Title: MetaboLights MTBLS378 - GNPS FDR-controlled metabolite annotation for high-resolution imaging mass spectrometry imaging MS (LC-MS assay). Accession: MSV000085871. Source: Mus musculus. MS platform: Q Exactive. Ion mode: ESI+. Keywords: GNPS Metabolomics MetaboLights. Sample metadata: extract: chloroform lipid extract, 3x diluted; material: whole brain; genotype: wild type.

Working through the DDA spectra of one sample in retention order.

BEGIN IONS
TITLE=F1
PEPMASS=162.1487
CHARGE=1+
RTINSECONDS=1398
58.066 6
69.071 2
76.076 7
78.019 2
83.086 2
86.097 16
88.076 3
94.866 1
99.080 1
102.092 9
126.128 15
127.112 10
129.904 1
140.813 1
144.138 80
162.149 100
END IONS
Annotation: The ion is C8H20NO2+. Confidence 0.99.
Assigned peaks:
  162.149 = precursor
  144.138 = C8H18NO+ (loss of H2O)
  127.112 = C8H15O+ (loss of H2O + NH3)
  126.128 = C8H16N+ (loss of 2 H2O)
  102.092 = C5H12NO+ (loss of C3H8O)
  86.097 = C5H12N+ (loss of C3H8O2)
  76.076 = C3H10NO+ (loss of C5H10O)
  58.066 = C3H8N+ (loss of C5H12O2)

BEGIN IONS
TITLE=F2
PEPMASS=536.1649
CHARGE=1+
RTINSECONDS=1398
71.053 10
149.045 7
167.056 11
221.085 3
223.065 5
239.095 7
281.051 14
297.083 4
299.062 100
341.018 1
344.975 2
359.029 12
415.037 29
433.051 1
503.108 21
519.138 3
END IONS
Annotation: Unknown.

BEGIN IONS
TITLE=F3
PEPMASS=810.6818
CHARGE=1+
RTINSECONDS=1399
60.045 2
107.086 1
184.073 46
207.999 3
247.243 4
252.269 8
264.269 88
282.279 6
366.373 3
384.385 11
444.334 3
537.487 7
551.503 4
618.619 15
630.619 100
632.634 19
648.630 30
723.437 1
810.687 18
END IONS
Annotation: Fragments are those of a hexosylceramide. Mass fits HexCer 18:1;O2/24:1, C48H91NO8, as [M+H]+.
Assigned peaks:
  810.687 = precursor
  648.630 = C42H82NO3+ (loss of C6H10O5)
  632.634 = C42H82NO2+ (loss of C6H10O6)
  630.619 = C42H80NO2+ (loss of C6H12O6)
  618.619 = C41H80NO2+ (loss of C7H12O6)
  537.487 = C34H65O4+
  384.385 = C24H50NO2+
  282.279 = C18H36NO+
  264.269 = C18H34N+
  252.269 = C17H34N+
  247.243 = C18H31+

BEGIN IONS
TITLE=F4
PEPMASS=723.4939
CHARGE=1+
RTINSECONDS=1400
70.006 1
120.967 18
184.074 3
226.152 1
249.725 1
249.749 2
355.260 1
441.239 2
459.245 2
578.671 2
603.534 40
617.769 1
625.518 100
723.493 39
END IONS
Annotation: Ion C39H73NaO8P+, likely [M+Na]+ of C39H73O8P; structure open. Likely class: Glycerophospholipids. Confidence 0.97.
Assigned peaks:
  723.493 = precursor
  625.518 = C39H70NaO4+ (loss of H3PO4)
  603.534 = C37H72NaO4+ (loss of C2HO4P)

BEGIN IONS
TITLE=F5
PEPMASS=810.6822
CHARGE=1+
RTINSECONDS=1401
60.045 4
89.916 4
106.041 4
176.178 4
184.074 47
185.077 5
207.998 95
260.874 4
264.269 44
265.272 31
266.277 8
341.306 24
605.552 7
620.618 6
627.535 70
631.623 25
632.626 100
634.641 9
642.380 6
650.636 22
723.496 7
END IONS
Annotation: Fragments are those of a hexosylceramide. Mass fits HexCer 18:1;O2/24:1, C48H91NO8, as [M+H]+. Double-bond positions are not determined.
Assigned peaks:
  650.636 = C46H82O+•
  632.626 = C46H80+•
  605.552 = C39H73O4+
  341.306 = C21H41O3+
  264.269 = C18H34N+
  60.045 = C2H6NO+

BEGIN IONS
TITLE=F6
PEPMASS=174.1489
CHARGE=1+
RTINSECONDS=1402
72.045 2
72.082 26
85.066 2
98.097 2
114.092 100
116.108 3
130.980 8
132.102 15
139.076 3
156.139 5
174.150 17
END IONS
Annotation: Ion C9H20NO2+, likely [M+H]+ of C9H19NO2; structure open. Confidence 0.98.
Assigned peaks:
  174.150 = precursor
  156.139 = C9H18NO+ (loss of H2O)
  132.102 = C6H14NO2+ (loss of C3H6)
  114.092 = C6H12NO+ (loss of C3H8O)
  72.082 = C4H10N+ (loss of C5H10O2)
Structure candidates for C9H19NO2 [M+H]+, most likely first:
  14% CC(=O)CC(C)NC(C)(C)CO (in silico)
  86% none of these

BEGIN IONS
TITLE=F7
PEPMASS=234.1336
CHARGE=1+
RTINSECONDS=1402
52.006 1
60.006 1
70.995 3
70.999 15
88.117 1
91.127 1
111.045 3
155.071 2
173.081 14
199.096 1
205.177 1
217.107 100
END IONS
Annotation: [M+NH4]+ of C10H16O5: Lactone G (AA-DEG), O=C1CCCCC(=O)OCCOCCO1, or an isomer much like it. Confidence 0.93.
Assigned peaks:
  217.107 = C10H17O5+ (loss of NH3)
  173.081 = C8H13O4+ (loss of C2H7NO)
Structure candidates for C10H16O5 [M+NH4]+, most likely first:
  45% Lactone G (AA-DEG), O=C1CCCCC(=O)OCCOCCO1
  55% none of these

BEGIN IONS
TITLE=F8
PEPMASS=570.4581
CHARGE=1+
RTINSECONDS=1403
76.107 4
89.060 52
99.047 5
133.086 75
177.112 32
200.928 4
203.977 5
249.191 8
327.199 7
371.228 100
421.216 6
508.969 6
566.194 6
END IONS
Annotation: Ion C29H64NO9+, likely [M+NH4]+ of C29H60O9; structure open. Confidence 0.91.
Assigned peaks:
  371.228 = C16H35O9+ (loss of C13H29N)
  177.112 = C8H17O4+
  133.086 = C6H13O3+
  89.060 = C4H9O2+
Structure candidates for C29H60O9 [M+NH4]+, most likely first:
  23% CCCCCCCCCCCC(C)OCCOCCOCCOCCOCCOCCOCCOCCO
  6% CCCCCCCCCCCCCOCCOCCOCCOCCOCCOCCOCCOCCO
  3% CCCCCCC(CCCCCC)OCCOCCOCCOCCOCCOCCOCCOCCO (in silico)
  68% none of these

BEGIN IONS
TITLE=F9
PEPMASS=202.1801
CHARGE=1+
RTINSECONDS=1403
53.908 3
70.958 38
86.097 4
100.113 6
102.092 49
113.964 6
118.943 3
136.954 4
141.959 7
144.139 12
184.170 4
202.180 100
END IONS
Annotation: The ion is C11H24NO2+. Confidence 0.99.
Assigned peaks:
  202.180 = precursor
  184.170 = C11H22NO+ (loss of H2O)
  144.139 = C8H18NO+ (loss of C3H6O)
  102.092 = C5H12NO+ (loss of C6H12O)
  100.113 = C6H14N+ (loss of C5H10O2)
  86.097 = C5H12N+ (loss of C6H12O2)
Structure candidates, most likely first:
  18% Cyclohexyl isovalerate, CC(C)CC(=O)OC1CCCCC1 as [M+NH4]+
  4% 4-Hydroxy-1-(2-hydroxyethyl)-2,2,6,6-tetramethylpiperidine, CC1(C)CC(O)CC(C)(C)N1CCO as [M+H]+
  3% 2-Hexenyl 2-methylbutyrate, CCCC=CCOC(=O)C(C)CC as [M+NH4]+
  75% none of these

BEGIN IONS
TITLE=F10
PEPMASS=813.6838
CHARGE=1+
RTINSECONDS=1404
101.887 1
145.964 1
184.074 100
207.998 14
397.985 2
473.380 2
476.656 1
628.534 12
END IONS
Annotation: [M+H]+ of SM 42:2;O2, C47H93N2O6P (rule-based lipid annotation).

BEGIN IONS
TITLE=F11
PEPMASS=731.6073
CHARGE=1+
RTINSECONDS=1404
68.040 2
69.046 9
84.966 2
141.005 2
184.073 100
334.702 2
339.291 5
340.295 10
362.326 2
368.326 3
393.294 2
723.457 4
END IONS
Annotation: sphingomyelin; SM 36:1;O2; C41H83N2O6P; [M+H]+.
Assigned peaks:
  339.291 = C21H39O3+
  69.046 = C3H5N2+

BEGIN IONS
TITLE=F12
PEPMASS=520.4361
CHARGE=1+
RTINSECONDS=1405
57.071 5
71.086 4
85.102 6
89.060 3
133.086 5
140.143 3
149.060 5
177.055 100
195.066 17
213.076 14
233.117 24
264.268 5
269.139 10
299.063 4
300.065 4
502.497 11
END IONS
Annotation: Ion C32H58NO4+, likely [M+NH4]+ of C32H54O4; structure open. Confidence 0.93.
Assigned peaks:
  264.268 = C18H34N+
  233.117 = C14H17O3+
  195.066 = C10H11O4+
  177.055 = C10H9O3+
  149.060 = C9H9O2+
  85.102 = C6H13+
  57.071 = C4H9+

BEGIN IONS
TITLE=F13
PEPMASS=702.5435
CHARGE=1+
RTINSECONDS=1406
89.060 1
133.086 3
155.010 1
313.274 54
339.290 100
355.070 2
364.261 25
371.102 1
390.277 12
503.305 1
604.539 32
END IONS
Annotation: The ion is C39H77NO7P+. Likely class: Glycerophospholipids. Confidence 1.00.
Assigned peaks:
  390.277 = C20H41NO4P+
  364.261 = C18H39NO4P+
  339.290 = C21H39O3+
  313.274 = C19H37O3+

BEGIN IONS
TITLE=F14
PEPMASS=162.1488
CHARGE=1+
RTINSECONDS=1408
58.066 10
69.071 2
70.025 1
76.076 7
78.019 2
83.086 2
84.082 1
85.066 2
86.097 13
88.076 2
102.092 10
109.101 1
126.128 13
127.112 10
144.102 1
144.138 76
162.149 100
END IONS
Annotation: The ion is C8H20NO2+. Confidence 0.99.
Assigned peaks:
  162.149 = precursor
  144.138 = C8H18NO+ (loss of H2O)
  127.112 = C8H15O+ (loss of H2O + NH3)
  126.128 = C8H16N+ (loss of 2 H2O)
  102.092 = C5H12NO+ (loss of C3H8O)
  86.097 = C5H12N+ (loss of C3H8O2)
  76.076 = C3H10NO+ (loss of C5H10O)
  58.066 = C3H8N+ (loss of C5H12O2)

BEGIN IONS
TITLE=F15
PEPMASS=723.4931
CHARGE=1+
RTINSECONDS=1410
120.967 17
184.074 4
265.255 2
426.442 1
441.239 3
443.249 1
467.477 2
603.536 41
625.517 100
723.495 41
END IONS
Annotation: Ion C39H73NaO8P+, likely [M+Na]+ of C39H73O8P; structure open. Likely class: Glycerophospholipids. Confidence 0.97.
Assigned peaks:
  723.495 = precursor
  625.517 = C39H70NaO4+ (loss of H3PO4)

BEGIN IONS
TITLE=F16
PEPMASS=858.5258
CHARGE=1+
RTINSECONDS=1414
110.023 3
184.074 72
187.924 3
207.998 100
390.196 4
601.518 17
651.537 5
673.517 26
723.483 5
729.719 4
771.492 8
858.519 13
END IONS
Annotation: Ion C46H78NNaO10P+, likely [M+Na]+ of C46H78NO10P; structure open. Likely class: Glycerophospholipids. Confidence 0.93.
Assigned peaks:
  858.519 = precursor
  651.537 = C43H71O4+
  207.998 = C3H8NNaO6P+

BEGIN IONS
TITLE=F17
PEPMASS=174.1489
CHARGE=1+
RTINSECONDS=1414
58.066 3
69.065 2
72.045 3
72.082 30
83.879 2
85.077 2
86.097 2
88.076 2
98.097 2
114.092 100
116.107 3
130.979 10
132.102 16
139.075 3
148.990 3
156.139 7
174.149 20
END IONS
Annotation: Ion C9H20NO2+, likely [M+H]+ of C9H19NO2; structure open. Confidence 0.97.
Assigned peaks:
  174.149 = precursor
  156.139 = C9H18NO+ (loss of H2O)
  132.102 = C6H14NO2+ (loss of C3H6)
  114.092 = C6H12NO+ (loss of C3H8O)
  72.082 = C4H10N+ (loss of C5H10O2)
Structure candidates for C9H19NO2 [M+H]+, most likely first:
  14% CC(=O)CC(C)NC(C)(C)CO (in silico)
  86% none of these

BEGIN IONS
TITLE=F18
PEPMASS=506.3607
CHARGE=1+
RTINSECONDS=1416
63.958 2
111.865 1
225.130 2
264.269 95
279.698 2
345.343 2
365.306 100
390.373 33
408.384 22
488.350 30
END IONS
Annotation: Lipid CerP 26:1;O2 (C26H52NO6P, [M+H]+); chains and positions are not fixed. Confidence 0.92.
Assigned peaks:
  488.350 = C26H51NO5P+ (loss of H2O)
  408.384 = C26H50NO2+ (loss of H3PO4)
  365.306 = C23H41O3+ (loss of C3H12NO3P)
  264.269 = C18H34N+

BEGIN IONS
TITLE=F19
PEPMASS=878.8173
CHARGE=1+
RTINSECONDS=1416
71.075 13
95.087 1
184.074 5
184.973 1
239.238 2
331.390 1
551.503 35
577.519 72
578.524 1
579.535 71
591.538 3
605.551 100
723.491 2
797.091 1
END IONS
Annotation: Level 3: TG 52:1 | C55H104O6 | [M+NH4]+.
Assigned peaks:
  605.551 = C39H73O4+
  579.535 = C37H71O4+
  577.519 = C37H69O4+
  551.503 = C35H67O4+

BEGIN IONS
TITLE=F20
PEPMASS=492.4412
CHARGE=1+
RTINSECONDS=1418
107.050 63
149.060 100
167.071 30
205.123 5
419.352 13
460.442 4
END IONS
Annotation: The ion is C31H58NO3+. Likely class: Fatty Acyls. Confidence 1.00.
Assigned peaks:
  419.352 = C27H47O3+ (loss of C4H11N)
  205.123 = C13H17O2+
  167.071 = C9H11O3+
  149.060 = C9H9O2+
  107.050 = C7H7O+

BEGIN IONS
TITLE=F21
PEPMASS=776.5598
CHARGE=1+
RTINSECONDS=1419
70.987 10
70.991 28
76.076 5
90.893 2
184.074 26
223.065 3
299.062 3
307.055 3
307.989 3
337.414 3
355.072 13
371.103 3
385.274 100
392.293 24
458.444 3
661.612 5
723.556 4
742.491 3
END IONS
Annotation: The ion is C45H79NO7P+. Likely class: Glycerophospholipids. Confidence 1.00.
Assigned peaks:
  392.293 = C20H43NO4P+
  385.274 = C25H37O3+
  76.076 = C3H10NO+

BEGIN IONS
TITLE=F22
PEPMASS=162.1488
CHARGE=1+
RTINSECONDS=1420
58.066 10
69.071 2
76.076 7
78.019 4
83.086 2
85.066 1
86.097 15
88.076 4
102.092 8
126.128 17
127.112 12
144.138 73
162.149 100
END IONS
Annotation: The ion is C8H20NO2+. Confidence 0.99.
Assigned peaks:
  162.149 = precursor
  144.138 = C8H18NO+ (loss of H2O)
  127.112 = C8H15O+ (loss of H2O + NH3)
  126.128 = C8H16N+ (loss of 2 H2O)
  102.092 = C5H12NO+ (loss of C3H8O)
  88.076 = C4H10NO+ (loss of C4H10O)
  86.097 = C5H12N+ (loss of C3H8O2)
  76.076 = C3H10NO+ (loss of C5H10O)
  58.066 = C3H8N+ (loss of C5H12O2)

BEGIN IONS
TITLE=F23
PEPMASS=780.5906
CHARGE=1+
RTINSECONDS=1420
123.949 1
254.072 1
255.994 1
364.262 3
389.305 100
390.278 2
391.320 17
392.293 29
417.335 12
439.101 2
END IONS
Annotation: The ion is C45H83NO7P+. Likely class: Glycerophospholipids. Confidence 1.00.
Assigned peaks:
  392.293 = C20H43NO4P+
  391.320 = C25H43O3+
  389.305 = C25H41O3+

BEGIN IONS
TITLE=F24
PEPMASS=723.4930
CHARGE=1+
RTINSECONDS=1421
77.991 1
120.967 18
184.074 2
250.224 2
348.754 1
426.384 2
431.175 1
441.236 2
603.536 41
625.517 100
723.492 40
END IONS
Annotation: Ion C39H73NaO8P+, likely [M+Na]+ of C39H73O8P; structure open. Likely class: Glycerophospholipids. Confidence 0.97.
Assigned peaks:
  723.492 = precursor
  625.517 = C39H70NaO4+ (loss of H3PO4)
  603.536 = C37H72NaO4+ (loss of C2HO4P)

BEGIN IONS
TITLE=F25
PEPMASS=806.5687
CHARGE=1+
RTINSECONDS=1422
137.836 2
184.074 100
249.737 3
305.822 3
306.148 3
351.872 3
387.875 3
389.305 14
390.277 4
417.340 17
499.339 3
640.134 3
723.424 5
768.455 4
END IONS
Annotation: Lipid: PC 38:6 (C46H80NO8P, [M+H]+).
Assigned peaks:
  417.340 = C30H43N+•
  390.277 = C20H41NO4P+
  389.305 = C25H41O3+
